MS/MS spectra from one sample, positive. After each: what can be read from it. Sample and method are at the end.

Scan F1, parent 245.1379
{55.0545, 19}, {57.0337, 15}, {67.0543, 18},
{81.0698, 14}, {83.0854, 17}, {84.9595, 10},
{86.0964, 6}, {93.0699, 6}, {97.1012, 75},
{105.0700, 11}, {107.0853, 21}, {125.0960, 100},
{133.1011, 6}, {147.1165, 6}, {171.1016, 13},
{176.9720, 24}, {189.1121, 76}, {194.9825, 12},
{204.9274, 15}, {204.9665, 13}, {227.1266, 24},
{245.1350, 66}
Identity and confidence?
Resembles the [M+H]+ spectrum of Diethyl 2-methyl-3-oxosuccinate (CCOC(=O)C(=O)C(C)C(=O)OCC, m/z 203.0914); the precursor differs by +C3H6. 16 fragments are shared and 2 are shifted. So [M+H]+ of C12H20O5. The link is tentative. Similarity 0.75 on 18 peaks. tR 201 s.
Peaks:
- 55.0545 C4H7+
- 57.0337 C3H5O+
- 67.0543 C5H7+
- 81.0698 C6H9+
- 83.0854 C6H11+
- 93.0699 C7H9+
- 97.1012 C7H13+
- 107.0853 C8H11+
- 125.0960 C8H13O+
- 171.1016 C9H15O3+ loss of C3H6O2
- 189.1121 C9H17O4+ loss of C3H4O

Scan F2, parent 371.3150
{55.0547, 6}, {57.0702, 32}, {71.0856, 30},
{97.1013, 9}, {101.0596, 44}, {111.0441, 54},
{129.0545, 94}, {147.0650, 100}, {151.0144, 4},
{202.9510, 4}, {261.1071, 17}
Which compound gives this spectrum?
Neutral formula C22H42O4 ([M+H]+); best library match Di(2-ethylhexyl) adipate, SMILES CCCCC(CC)COC(=O)CCCCC(=O)OCC(CC)CCCC. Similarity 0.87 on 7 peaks. tR 202 s.
Peaks:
- 55.0547 C4H7+
- 57.0702 C4H9+ (piece *CCCC)
- 71.0856 C5H11+
- 101.0596 C5H9O2+
- 111.0441 C6H7O2+
- 129.0545 C6H9O3+
- 147.0650 C6H11O4+

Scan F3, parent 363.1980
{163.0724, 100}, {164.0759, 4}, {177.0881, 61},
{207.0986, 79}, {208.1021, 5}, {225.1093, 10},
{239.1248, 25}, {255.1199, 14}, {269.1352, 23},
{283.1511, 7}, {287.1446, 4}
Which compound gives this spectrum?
C13H27N6O6+; most likely C13H26N6O6 as [M+H]+. No structure assigned. Class: Organonitrogen compounds. (p = 0.94). tR 203 s.
Chance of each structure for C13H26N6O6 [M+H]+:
- COCN(CO)c1nc(N(CO)COC)nc(N(COC)COC)n1 0.46
- COCN(COC)c1nc(N(CO)CO)nc(N(COC)COC)n1 0.23
- other 0.31
Peaks:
- 163.0724 C6H7N6+
- 177.0881 C7H9N6+
- 269.1352 C10H17N6O3+ loss of C3H10O3
- 283.1511 C11H19N6O3+ loss of C2H8O3

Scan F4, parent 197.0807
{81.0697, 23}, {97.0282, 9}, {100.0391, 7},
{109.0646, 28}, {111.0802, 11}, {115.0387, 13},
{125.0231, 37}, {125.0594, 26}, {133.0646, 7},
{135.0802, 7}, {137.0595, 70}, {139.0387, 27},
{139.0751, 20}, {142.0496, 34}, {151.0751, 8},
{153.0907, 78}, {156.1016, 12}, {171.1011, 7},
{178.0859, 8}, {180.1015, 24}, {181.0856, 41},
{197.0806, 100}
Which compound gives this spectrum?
Composition C10H13O4+; not identified further. (p = 0.99). tR 204 s.
Peaks:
- 81.0697 C6H9+
- 97.0282 C5H5O2+
- 109.0646 C7H9O+ loss of C3H4O3
- 111.0802 C7H11O+ loss of C3H2O3
- 115.0387 C5H7O3+ loss of C5H6O
- 125.0231 C6H5O3+ loss of C4H8O
- 125.0594 C7H9O2+ loss of C3H4O2
- 133.0646 C9H9O+ loss of CH2O2 + H2O
- 135.0802 C9H11O+ loss of CH2O3
- 137.0595 C8H9O2+ loss of C2H4O2
- 139.0387 C7H7O3+ loss of C3H6O
- 139.0751 C8H11O2+ loss of C2H2O2
- 151.0751 C9H11O2+ loss of CH2O2
- 153.0907 C9H13O2+ loss of CO2
- 197.0806 precursor

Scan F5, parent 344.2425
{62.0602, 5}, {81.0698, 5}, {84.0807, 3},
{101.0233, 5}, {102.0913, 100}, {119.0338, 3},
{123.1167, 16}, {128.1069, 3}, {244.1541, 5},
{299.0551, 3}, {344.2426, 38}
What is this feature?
C18H34NO5+; most likely C18H33NO5 as [M+H]+. No structure assigned. Class: Fatty Acyls. (p = 0.98). tR 206 s.
Chance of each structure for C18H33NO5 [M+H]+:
- CCCOC(=O)CCC(=O)OC1CC(C)(C)N(CCO)C(C)(C)C1 (in silico) 0.07
- CC(C)OC(=O)CCC(=O)OC1CC(C)(C)N(CCO)C(C)(C)C1 (in silico) 0.04
- other 0.89
Peaks:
- 62.0602 C2H8NO+
- 81.0698 C6H9+
- 101.0233 C4H5O3+
- 102.0913 C5H12NO+
- 123.1167 C9H15+
- 244.1541 C12H22NO4+
- 344.2426 precursor

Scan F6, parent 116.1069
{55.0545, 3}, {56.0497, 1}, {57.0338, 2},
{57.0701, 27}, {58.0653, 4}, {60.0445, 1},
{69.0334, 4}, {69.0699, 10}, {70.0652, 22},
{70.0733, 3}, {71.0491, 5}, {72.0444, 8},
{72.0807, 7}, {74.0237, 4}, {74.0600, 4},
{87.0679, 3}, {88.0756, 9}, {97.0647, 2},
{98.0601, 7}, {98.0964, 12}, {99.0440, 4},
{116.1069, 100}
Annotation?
Composition C6H14NO+; not identified further. (p = 1.00). tR 212 s.
Peaks:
- 55.0545 C4H7+ loss of C2H7NO
- 56.0497 C3H6N+ loss of C3H8O
- 57.0338 C3H5O+ loss of C3H9N
- 57.0701 C4H9+ loss of C2H5NO
- 58.0653 C3H8N+ loss of C3H6O
- 60.0445 C2H6NO+ loss of C4H8
- 69.0699 C5H9+ loss of CH5NO
- 70.0652 C4H8N+ loss of C2H6O
- 71.0491 C4H7O+ loss of C2H7N
- 72.0444 C3H6NO+ loss of C3H8
- 72.0807 C4H10N+ loss of C2H4O
- 74.0600 C3H8NO+ loss of C3H6
- 88.0756 C4H10NO+ loss of C2H4
- 98.0964 C6H12N+ loss of H2O
- 116.1069 precursor

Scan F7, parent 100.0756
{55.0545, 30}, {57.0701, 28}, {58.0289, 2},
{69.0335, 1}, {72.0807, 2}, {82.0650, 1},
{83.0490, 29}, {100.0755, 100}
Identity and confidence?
Composition C5H10NO+; not identified further. (p = 1.00). tR 213 s.
Peaks:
- 55.0545 C4H7+ loss of CH3NO
- 57.0701 C4H9+ loss of HNCO
- 58.0289 C2H4NO+ loss of C3H6
- 69.0335 C4H5O+ loss of CH5N
- 72.0807 C4H10N+ loss of CO
- 83.0490 C5H7O+ loss of NH3
- 100.0755 precursor

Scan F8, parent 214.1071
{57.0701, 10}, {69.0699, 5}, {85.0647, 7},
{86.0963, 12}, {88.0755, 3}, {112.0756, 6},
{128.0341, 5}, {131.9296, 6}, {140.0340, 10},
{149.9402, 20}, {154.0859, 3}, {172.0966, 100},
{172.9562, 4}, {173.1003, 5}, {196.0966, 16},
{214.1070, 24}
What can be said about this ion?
Composition C10H16NO4+; not identified further. (p = 1.00). tR 221 s.
Peaks:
- 57.0701 C4H9+
- 69.0699 C5H9+
- 85.0647 C5H9O+
- 86.0963 C5H12N+
- 112.0756 C6H10NO+
- 128.0341 C5H6NO3+ loss of C5H10O
- 140.0340 C6H6NO3+ loss of C4H10O
- 172.0966 C8H14NO3+ loss of C2H2O
- 196.0966 C10H14NO3+ loss of H2O
- 214.1070 precursor

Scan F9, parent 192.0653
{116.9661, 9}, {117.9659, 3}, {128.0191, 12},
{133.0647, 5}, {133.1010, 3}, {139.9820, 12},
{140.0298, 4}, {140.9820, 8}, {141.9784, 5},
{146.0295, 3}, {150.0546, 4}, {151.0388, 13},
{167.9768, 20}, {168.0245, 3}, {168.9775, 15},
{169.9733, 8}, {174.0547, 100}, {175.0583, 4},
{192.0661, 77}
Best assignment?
Composition C10H10NO3+; not identified further. (p = 0.96). tR 222 s.
Peaks:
- 133.0647 C9H9O+ loss of CHNO2
- 150.0546 C8H8NO2+ loss of C2H2O
- 151.0388 C8H7O3+ loss of C2H3N
- 174.0547 C10H8NO2+ loss of H2O
- 192.0661 precursor

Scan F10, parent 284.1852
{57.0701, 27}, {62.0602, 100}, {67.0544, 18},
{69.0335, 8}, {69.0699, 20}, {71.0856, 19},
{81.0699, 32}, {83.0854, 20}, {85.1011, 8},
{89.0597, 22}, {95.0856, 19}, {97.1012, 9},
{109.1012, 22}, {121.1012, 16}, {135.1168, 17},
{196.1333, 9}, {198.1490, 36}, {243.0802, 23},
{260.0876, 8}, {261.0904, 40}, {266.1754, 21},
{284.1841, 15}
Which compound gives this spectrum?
Composition C15H26NO4+; not identified further. (p = 0.99). tR 222 s.
Peaks:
- 57.0701 C4H9+
- 62.0602 C2H8NO+
- 67.0544 C5H7+
- 69.0335 C4H5O+
- 69.0699 C5H9+
- 71.0856 C5H11+
- 81.0699 C6H9+
- 83.0854 C6H11+
- 85.1011 C6H13+
- 95.0856 C7H11+
- 97.1012 C7H13+
- 109.1012 C8H13+
- 121.1012 C9H13+
- 135.1168 C10H15+
- 196.1333 C11H18NO2+ loss of C4H8O2
- 198.1490 C11H20NO2+ loss of C4H6O2
- 266.1754 C15H24NO3+ loss of H2O
- 284.1841 precursor

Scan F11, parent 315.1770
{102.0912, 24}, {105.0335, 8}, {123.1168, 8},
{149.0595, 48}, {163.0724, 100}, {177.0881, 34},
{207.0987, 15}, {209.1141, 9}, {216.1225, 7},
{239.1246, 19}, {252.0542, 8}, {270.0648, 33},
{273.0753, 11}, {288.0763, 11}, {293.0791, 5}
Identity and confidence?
Composition C12H23N6O4+; not identified further. Another ion of the same compound would help confirm this. (p = 0.94). tR 227 s.
Peaks:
- 102.0912 C5H12NO+
- 105.0335 C7H5O+
- 163.0724 C6H7N6+
- 209.1141 C8H13N6O+
- 239.1246 C9H15N6O2+ loss of C3H8O2

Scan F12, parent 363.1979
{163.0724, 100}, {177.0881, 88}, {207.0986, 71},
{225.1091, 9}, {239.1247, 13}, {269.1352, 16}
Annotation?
C13H27N6O6+; most likely C13H26N6O6 as [M+H]+. No structure assigned. (p = 0.94). tR 228 s.
Chance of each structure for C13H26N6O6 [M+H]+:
- COCN(CO)c1nc(N(CO)COC)nc(N(COC)COC)n1 0.46
- COCN(COC)c1nc(N(CO)CO)nc(N(COC)COC)n1 0.23
- other 0.31
Peaks:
- 163.0724 C6H7N6+
- 177.0881 C7H9N6+
- 269.1352 C10H17N6O3+ loss of C3H10O3

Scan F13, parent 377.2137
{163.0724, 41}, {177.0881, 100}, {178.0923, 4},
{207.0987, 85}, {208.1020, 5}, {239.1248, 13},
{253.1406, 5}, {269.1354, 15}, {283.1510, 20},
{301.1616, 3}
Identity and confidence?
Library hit: COCN(CO)c1nc(N(COC)COC)nc(N(COC)COC)n1; C14H28N6O6; [M+H]+. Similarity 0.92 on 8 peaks. tR 229 s.
Peaks:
- 163.0724 C6H7N6+
- 177.0881 C7H9N6+
- 207.0987 C8H11N6O+
- 283.1510 C11H19N6O3+ loss of C3H10O3
- 301.1616 C11H21N6O4+ loss of C3H8O2

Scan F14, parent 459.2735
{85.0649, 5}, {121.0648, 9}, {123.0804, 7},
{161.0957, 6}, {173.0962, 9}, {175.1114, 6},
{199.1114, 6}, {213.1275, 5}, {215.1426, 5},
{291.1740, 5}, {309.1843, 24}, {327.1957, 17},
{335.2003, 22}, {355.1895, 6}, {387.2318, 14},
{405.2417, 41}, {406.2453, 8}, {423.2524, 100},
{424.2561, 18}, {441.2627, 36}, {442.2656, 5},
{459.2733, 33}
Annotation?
Composition C27H39O6+; not identified further. (p = 0.99). tR 234 s.
Peaks:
- 85.0649 C5H9O+
- 121.0648 C8H9O+
- 123.0804 C8H11O+
- 161.0957 C11H13O+
- 173.0962 C12H13O+
- 175.1114 C12H15O+
- 199.1114 C14H15O+
- 213.1275 C15H17O+
- 215.1426 C15H19O+
- 309.1843 C21H25O2+
- 327.1957 C21H27O3+
- 355.1895 C22H27O4+
- 387.2318 C27H31O2+ loss of H8O4
- 405.2417 C27H33O3+ loss of 3 H2O
- 423.2524 C27H35O4+ loss of 2 H2O
- 441.2627 C27H37O5+ loss of H2O
- 459.2733 precursor

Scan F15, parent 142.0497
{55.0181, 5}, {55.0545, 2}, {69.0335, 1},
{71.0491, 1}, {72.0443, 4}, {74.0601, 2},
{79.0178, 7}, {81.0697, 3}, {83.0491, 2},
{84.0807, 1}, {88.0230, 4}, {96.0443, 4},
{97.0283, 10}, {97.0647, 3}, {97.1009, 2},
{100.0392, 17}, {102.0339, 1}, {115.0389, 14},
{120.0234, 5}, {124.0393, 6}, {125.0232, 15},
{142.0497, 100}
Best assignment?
Composition C6H8NO3+; not identified further. (p = 0.99). tR 236 s.
Peaks:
- 55.0181 C3H3O+ loss of C3H5NO2
- 55.0545 C4H7+ loss of C2HNO3
- 69.0335 C4H5O+ loss of C2H3NO2
- 71.0491 C4H7O+ loss of C2HNO2
- 72.0443 C3H6NO+ loss of C3H2O2
- 79.0178 C5H3O+ loss of CH5NO2
- 83.0491 C5H7O+ loss of CHNO2
- 96.0443 C5H6NO+ loss of CH2O2
- 97.0283 C5H5O2+ loss of CH3NO
- 100.0392 C4H6NO2+ loss of C2H2O
- 115.0389 C5H7O3+ loss of HCN
- 124.0393 C6H6NO2+ loss of H2O
- 125.0232 C6H5O3+ loss of NH3
- 142.0497 precursor

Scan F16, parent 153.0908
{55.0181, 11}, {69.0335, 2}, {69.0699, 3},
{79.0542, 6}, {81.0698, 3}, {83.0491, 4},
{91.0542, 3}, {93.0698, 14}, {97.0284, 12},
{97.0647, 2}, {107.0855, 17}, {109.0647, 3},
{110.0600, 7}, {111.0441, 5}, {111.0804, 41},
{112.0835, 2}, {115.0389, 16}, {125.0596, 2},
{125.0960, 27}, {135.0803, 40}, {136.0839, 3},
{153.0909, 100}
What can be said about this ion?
Composition C9H13O2+; not identified further. (p = 1.00). tR 238 s.
Peaks:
- 55.0181 C3H3O+ loss of C6H10O
- 69.0335 C4H5O+ loss of C5H8O
- 69.0699 C5H9+ loss of C4H4O2
- 79.0542 C6H7+ loss of C3H6O2
- 81.0698 C6H9+ loss of C3H4O2
- 83.0491 C5H7O+ loss of C4H6O
- 91.0542 C7H7+ loss of C2H6O2
- 93.0698 C7H9+ loss of C2H4O2
- 97.0284 C5H5O2+ loss of C4H8
- 97.0647 C6H9O+ loss of C3H4O
- 107.0855 C8H11+ loss of CH2O2
- 109.0647 C7H9O+ loss of C2H4O
- 111.0441 C6H7O2+ loss of C3H6
- 111.0804 C7H11O+ loss of C2H2O
- 125.0596 C7H9O2+ loss of C2H4
- 125.0960 C8H13O+ loss of CO
- 135.0803 C9H11O+ loss of H2O
- 153.0909 precursor

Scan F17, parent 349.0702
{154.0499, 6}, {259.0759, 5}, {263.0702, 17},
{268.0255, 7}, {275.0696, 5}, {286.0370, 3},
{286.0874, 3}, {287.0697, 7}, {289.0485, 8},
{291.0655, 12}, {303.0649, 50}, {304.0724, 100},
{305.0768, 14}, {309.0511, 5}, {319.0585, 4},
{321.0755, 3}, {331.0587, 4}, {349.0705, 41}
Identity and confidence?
C20H13O6+; most likely C20H12O6 as [M+H]+. No structure assigned. (p = 0.90). tR 254 s.
Peaks:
- 259.0759 C18H11O2+ loss of C2H2O4
- 263.0702 C17H11O3+ loss of C3H2O3
- 275.0696 C18H11O3+ loss of C2H2O3
- 287.0697 C19H11O3+ loss of CH2O3
- 291.0655 C18H11O4+ loss of C2H2O2
- 303.0649 C19H11O4+ loss of CH2O2
- 304.0724 C19H12O4+•
- 331.0587 C20H11O5+ loss of H2O
- 349.0705 precursor

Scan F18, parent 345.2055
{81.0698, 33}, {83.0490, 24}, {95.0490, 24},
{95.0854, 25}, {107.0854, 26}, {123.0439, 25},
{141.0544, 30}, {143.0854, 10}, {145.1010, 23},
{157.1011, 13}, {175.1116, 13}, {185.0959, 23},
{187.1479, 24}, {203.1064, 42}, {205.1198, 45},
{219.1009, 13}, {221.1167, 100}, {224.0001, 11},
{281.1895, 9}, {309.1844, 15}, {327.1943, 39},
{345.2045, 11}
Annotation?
Composition C21H29O4+; not identified further. (p = 1.00). tR 256 s.
Peaks:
- 81.0698 C6H9+
- 83.0490 C5H7O+
- 95.0490 C6H7O+
- 95.0854 C7H11+
- 107.0854 C8H11+
- 123.0439 C7H7O2+
- 141.0544 C7H9O3+
- 143.0854 C11H11+
- 145.1010 C11H13+
- 157.1011 C12H13+
- 175.1116 C12H15O+
- 185.0959 C13H13O+
- 187.1479 C14H19+
- 203.1064 C13H15O2+
- 219.1009 C13H15O3+
- 221.1167 C13H17O3+
- 281.1895 C20H25O+ loss of CH2O2 + H2O
- 309.1844 C21H25O2+ loss of 2 H2O
- 327.1943 C21H27O3+ loss of H2O
- 345.2045 precursor

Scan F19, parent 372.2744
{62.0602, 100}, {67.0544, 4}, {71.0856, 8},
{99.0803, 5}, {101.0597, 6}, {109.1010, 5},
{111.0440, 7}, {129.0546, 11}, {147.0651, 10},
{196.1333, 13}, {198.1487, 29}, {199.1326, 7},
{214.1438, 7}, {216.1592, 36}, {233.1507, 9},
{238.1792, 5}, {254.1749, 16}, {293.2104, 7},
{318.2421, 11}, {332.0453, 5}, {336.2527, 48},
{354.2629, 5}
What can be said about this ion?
C20H38NO5+; most likely C20H37NO5 as [M+H]+. No structure assigned. (p = 0.92). tR 259 s.
Peaks:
- 62.0602 C2H8NO+
- 67.0544 C5H7+
- 71.0856 C5H11+
- 99.0803 C6H11O+
- 101.0597 C5H9O2+
- 109.1010 C8H13+
- 111.0440 C6H7O2+
- 129.0546 C6H9O3+
- 147.0651 C6H11O4+
- 196.1333 C11H18NO2+
- 198.1487 C11H20NO2+
- 199.1326 C11H19O3+
- 214.1438 C11H20NO3+
- 216.1592 C11H22NO3+
- 238.1792 C14H24NO2+
- 254.1749 C14H24NO3+
- 293.2104 C18H29O3+ loss of C2H9NO2
- 318.2421 C20H32NO2+ loss of 3 H2O
- 336.2527 C20H34NO3+ loss of 2 H2O
- 354.2629 C20H36NO4+ loss of H2O

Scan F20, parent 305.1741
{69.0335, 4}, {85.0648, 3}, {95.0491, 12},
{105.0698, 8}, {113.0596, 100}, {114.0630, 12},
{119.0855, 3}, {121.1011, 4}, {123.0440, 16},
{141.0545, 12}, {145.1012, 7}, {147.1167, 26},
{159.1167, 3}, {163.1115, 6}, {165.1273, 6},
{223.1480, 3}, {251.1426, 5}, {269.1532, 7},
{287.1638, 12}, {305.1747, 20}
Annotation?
Composition C18H25O4+; not identified further. (p = 1.00). tR 260 s.
Peaks:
- 69.0335 C4H5O+
- 95.0491 C6H7O+
- 105.0698 C8H9+
- 113.0596 C6H9O2+
- 123.0440 C7H7O2+
- 141.0545 C7H9O3+
- 145.1012 C11H13+
- 147.1167 C11H15+
- 163.1115 C11H15O+
- 165.1273 C11H17O+
- 251.1426 C18H19O+ loss of 3 H2O
- 269.1532 C18H21O2+ loss of 2 H2O
- 287.1638 C18H23O3+ loss of H2O
- 305.1747 precursor

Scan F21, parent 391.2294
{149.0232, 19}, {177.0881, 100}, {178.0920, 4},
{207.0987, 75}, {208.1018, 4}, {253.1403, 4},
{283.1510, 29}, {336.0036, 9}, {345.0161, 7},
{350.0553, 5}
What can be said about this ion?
Hexa(methoxymethyl)melamine, C15H30N6O6, [M+H]+, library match (level 2). SMILES COCN(COC)c1nc(N(COC)COC)nc(N(COC)COC)n1. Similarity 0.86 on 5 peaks. tR 261 s.
Peaks:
- 177.0881 C7H9N6+
- 207.0987 C8H11N6O+

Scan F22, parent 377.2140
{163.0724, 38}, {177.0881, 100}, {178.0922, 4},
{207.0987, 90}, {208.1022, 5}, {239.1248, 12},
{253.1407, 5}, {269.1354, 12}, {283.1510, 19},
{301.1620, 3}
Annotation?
[M+H]+ of C14H28N6O6; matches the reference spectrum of n1c(N(CO)COC)nc(N(COC)COC)nc1N(COC)COC. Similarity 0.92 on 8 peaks. tR 262 s.
Peaks:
- 163.0724 C6H7N6+
- 177.0881 C7H9N6+
- 207.0987 C8H11N6O+
- 283.1510 C11H19N6O3+ loss of C3H10O3
- 301.1620 C11H21N6O4+ loss of C3H8O2

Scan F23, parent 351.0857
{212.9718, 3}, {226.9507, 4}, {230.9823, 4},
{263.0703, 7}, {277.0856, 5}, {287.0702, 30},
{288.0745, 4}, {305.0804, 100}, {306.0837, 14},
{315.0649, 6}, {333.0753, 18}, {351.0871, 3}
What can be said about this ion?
C20H15O6+; most likely C20H14O6 as [M+H]+. No structure assigned. (p = 0.96). tR 262 s.
Chance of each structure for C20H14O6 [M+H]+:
- Stemphyltoxin II, O=C1CCC2(O)c3c(ccc(O)c31)-c1ccc(O)c3c1C2C1OC1C3=O 0.15
- Daldinone H, O=C1CC2(O)C(=C3c4c2ccc(O)c4C(=O)CC3O)c2cccc(O)c21 0.11
- other 0.74
Peaks:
- 263.0703 C17H11O3+ loss of C3H4O3
- 277.0856 C18H13O3+ loss of C2H2O3
- 287.0702 C19H11O3+ loss of CH2O2 + H2O
- 305.0804 C19H13O4+ loss of CH2O2
- 315.0649 C20H11O4+ loss of 2 H2O
- 333.0753 C20H13O5+ loss of H2O
- 351.0871 precursor

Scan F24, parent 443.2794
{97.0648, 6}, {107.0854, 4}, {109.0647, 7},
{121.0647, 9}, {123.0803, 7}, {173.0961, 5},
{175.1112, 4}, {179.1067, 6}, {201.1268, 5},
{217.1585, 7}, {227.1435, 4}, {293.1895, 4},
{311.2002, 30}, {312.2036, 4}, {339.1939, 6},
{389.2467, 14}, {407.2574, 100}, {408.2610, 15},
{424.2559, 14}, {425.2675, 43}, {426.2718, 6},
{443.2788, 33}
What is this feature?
Composition C27H39O5+; not identified further. (p = 1.00). tR 263 s.
Peaks:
- 97.0648 C6H9O+
- 107.0854 C8H11+
- 109.0647 C7H9O+
- 121.0647 C8H9O+
- 123.0803 C8H11O+
- 173.0961 C12H13O+
- 179.1067 C11H15O2+
- 201.1268 C14H17O+
- 217.1585 C15H21O+
- 293.1895 C21H25O+
- 311.2002 C21H27O2+
- 339.1939 C22H27O3+
- 389.2467 C27H33O2+ loss of 3 H2O
- 407.2574 C27H35O3+ loss of 2 H2O
- 425.2675 C27H37O4+ loss of H2O
- 443.2788 precursor

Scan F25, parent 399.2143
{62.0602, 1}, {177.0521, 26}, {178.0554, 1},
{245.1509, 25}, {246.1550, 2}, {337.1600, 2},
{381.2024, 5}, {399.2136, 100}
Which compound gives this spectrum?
C22H32NaO5+; most likely C22H32O5 as [M+Na]+. No structure assigned. (p = 0.93). tR 264 s.
Peaks:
- 177.0521 C8H10NaO3+
- 245.1509 C14H22NaO2+
- 381.2024 C22H30NaO4+ loss of H2O
- 399.2136 precursor

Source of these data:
Mass spectrometer: Q Exactive
Extract: ethyl acetate
Run type: standard
Method: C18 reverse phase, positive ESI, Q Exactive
Dataset: Chemical and Genetic Fungal Diversity
